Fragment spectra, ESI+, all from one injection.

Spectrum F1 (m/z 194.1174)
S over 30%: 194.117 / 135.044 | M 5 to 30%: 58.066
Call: Ion formula C11H16NO2+; adduct and structure open. (p = 1.00). It comes off at 1.6 min.
Peaks: 194.117: C11H16NO2+ (precursor); 135.044: C8H7O2+ (C3H9N lost); 58.066: C3H8N+
Ranked candidates for C11H16NO2 [M]+: (4-carboxyphenyl)methyl-trimethylazanium, C[N+](C)(C)Cc1ccc(C(=O)O)cc1 (0.30); not listed (0.70)

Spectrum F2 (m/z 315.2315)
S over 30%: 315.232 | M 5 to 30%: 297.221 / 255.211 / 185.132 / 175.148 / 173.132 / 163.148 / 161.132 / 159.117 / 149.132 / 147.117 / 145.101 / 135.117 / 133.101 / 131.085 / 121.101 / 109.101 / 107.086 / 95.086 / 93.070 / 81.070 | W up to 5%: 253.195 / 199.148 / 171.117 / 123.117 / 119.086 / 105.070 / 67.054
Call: Ion formula C21H31O2+; adduct and structure open. (p = 1.00). It comes off at 4.3 min.
Peaks: 315.232: C21H31O2+ (precursor); 297.221: C21H29O+ (H2O lost); 255.211: C19H27+ (C2H4O2 lost); 253.195: C19H25+ (C2H6O2 lost); 199.148: C15H19+; 185.132: C14H17+; 175.148: C13H19+; 173.132: C13H17+; 171.117: C13H15+; 163.148: C12H19+; 161.132: C12H17+; 159.117: C12H15+; 149.132: C11H17+; 147.117: C11H15+; 145.101: C11H13+; 135.117: C10H15+; 133.101: C10H13+; 131.085: C10H11+; 123.117: C9H15+; 121.101: C9H13+; 119.086: C9H11+; 109.101: C8H13+; 107.086: C8H11+; 105.070: C8H9+; 95.086: C7H11+; 93.070: C7H9+; 81.070: C6H9+; 67.054: C5H7+

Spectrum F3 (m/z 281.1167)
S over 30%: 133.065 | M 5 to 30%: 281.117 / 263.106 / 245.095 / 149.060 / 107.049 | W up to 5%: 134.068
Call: Ion formula C18H17O3+; adduct and structure open. Class: Furanoid lignans. (p = 0.98). It comes off at 4.3 min.
Peaks: 281.117: C18H17O3+ (precursor); 263.106: C18H15O2+ (H2O lost); 245.095: C18H13O+ (2 H2O lost); 149.060: C9H9O2+; 133.065: C9H9O+; 107.049: C7H7O+
Ranked candidates for C18H18O4 [M+H-H2O]+: Enterolactone, O=C1OCC(Cc2cccc(O)c2)C1Cc1cccc(O)c1 (0.30); not listed (0.70)

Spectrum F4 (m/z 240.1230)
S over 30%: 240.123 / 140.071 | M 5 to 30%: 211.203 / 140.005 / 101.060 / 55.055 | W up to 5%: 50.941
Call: Ion formula C12H18NO4+; adduct and structure open. (p = 0.99). It comes off at 1.2 min.
Peaks: 240.123: C12H18NO4+ (precursor); 140.071: C7H10NO2+; 101.060: C5H9O2+; 55.055: C4H7+
Ranked candidates for C12H17NO4 [M+H]+: CCc1c(O)c(=O)ccn1CCCCC(=O)O (in silico) (0.17); not listed (0.83)

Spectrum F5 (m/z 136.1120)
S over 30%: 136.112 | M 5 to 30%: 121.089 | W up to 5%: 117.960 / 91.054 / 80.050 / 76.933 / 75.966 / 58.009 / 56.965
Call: Ion formula C9H14N+; adduct and structure open. (p = 1.00). It comes off at 0.8 min.
Peaks: 136.112: C9H14N+ (precursor); 121.089: C8H11N+•; 91.054: C7H7+ (C2H7N lost); 80.050: C5H6N+ (C4H8 lost)

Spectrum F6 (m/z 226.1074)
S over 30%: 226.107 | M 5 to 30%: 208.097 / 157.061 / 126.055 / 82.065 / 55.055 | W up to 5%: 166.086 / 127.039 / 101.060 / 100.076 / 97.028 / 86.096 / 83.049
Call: Ion formula C11H16NO4+; adduct and structure open. (p = 0.98). It comes off at 0.6 min.
Peaks: 226.107: C11H16NO4+ (precursor); 208.097: C11H14NO3+ (H2O lost); 166.086: C9H12NO2+ (C2H4O2 lost); 127.039: C6H7O3+ (C5H9NO lost); 126.055: C6H8NO2+; 101.060: C5H9O2+; 100.076: C5H10NO+; 97.028: C5H5O2+; 86.096: C5H12N+; 83.049: C5H7O+; 82.065: C5H8N+; 55.055: C4H7+

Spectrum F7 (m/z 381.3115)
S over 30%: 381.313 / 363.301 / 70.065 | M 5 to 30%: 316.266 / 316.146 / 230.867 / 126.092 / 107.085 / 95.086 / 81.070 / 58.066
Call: Likely formula C22H40N2O3 ([M+H]+, ion C22H41N2O3+). (p = 0.80). It comes off at 4.6 min.
Peaks: 381.313: C22H41N2O3+ (precursor); 363.301: C22H39N2O2+ (H2O lost); 126.092: C7H12NO+; 107.085: C8H11+; 95.086: C7H11+; 81.070: C6H9+; 70.065: C4H8N+; 58.066: C3H8N+

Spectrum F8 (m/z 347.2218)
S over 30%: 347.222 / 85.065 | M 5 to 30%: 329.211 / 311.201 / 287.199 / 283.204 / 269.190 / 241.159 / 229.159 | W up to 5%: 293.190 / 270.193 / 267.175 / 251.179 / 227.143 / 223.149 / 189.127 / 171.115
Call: Likely formula C21H30O4 ([M+H]+, ion C21H31O4+). Class: Steroids and steroid derivatives. (p = 0.96). It comes off at 4.4 min.
Peaks: 347.222: C21H31O4+ (precursor); 329.211: C21H29O3+ (H2O lost); 311.201: C21H27O2+ (2 H2O lost); 293.190: C21H25O+ (3 H2O lost); 269.190: C19H25O+ (C2H6O3 lost); 267.175: C19H23O+ (C2H8O3 lost); 251.179: C19H23+ (C2H8O4 lost); 241.159: C17H21O+; 229.159: C16H21O+; 227.143: C16H19O+; 189.127: C13H17O+; 85.065: C5H9O+
Ranked candidates for C21H30O4 [M+H]+: CC(=O)C1CCC2C3=CC(=O)C4CC(O)CCC4(C)C3C(O)CC12C (0.11); CC(=O)C1CCC2C3=CC(=O)C4CC(O)C(O)CC4(C)C3CCC12C (0.06); CC(=O)C1CCC2C3C(=O)C=C4CC(O)CCC4(C)C3C(O)CC12C (0.05); CC(=O)C1CCC2C3CC(O)C4=CC(=O)CC(O)C4(C)C3CCC12C (0.04); not listed (0.74)

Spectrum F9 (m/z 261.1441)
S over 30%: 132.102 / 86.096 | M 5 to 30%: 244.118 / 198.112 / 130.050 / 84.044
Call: gamma-Glutamylleucine, C11H20N2O5, [M+H]+, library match (level 2). SMILES CC(C)CC(N=C(O)CCC(N)C(=O)O)C(=O)O A positional isomer or stereoisomer could give the same spectrum. Compound class: Organic acids and derivatives / Carboxylic acids and derivatives. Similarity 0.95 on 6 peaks. It comes off at 0.9 min.
Peaks: 244.118: C11H18NO5+ (NH3 lost); 198.112: C10H16NO3+ (CH5NO2 lost); 132.102: C6H14NO2+; 130.050: C5H8NO3+; 86.096: C5H12N+; 84.044: C4H6NO+

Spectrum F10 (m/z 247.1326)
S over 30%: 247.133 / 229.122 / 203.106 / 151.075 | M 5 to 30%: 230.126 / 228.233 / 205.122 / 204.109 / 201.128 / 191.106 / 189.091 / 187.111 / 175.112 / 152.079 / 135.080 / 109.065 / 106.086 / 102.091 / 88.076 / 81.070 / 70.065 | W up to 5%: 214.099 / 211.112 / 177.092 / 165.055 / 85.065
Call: Level 4: C15H19O3+. It comes off at 4.3 min.
Peaks: 247.133: C15H19O3+ (precursor); 229.122: C15H17O2+ (H2O lost); 211.112: C15H15O+ (2 H2O lost); 205.122: C13H17O2+ (C2H2O lost); 203.106: C13H15O2+ (C2H4O lost); 201.128: C14H17O+ (CH2O2 lost); 191.106: C12H15O2+ (C3H4O lost); 189.091: C12H13O2+ (C3H6O lost); 187.111: C13H15O+ (C2H4O2 lost); 177.092: C11H13O2+ (C4H6O lost); 175.112: C12H15O+ (C3H4O2 lost); 165.055: C9H9O3+ (C6H10 lost); 151.075: C9H11O2+ (C6H8O lost); 135.080: C9H11O+; 109.065: C7H9O+; 85.065: C5H9O+; 81.070: C6H9+

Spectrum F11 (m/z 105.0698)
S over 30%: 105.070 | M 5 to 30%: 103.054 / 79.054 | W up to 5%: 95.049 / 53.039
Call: Ion formula C8H9+; adduct and structure open. (p = 1.00). It comes off at 0.6 min.
Peaks: 105.070: C8H9+ (precursor); 79.054: C6H7+ (C2H2 lost); 53.039: C4H5+ (C4H4 lost)

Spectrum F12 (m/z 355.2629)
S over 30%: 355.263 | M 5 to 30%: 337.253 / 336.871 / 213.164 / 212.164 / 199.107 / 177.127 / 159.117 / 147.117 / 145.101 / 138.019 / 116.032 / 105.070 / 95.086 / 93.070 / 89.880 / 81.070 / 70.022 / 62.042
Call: Ion formula C24H35O2+; adduct and structure open. Class: Steroids and steroid derivatives. (p = 0.98). It comes off at 4.1 min.
Peaks: 355.263: C24H35O2+ (precursor); 337.253: C24H33O+ (H2O lost); 213.164: C16H21+; 177.127: C12H17O+; 159.117: C12H15+; 147.117: C11H15+; 145.101: C11H13+; 105.070: C8H9+; 95.086: C7H11+; 93.070: C7H9+; 81.070: C6H9+

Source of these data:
Species: Rattus
Instrument: Q Exactive
Preparation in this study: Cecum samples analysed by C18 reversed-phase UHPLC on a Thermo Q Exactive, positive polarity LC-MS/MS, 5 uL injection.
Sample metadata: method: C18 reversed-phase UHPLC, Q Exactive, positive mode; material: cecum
Dataset: SEED - Rat Cecum
Repository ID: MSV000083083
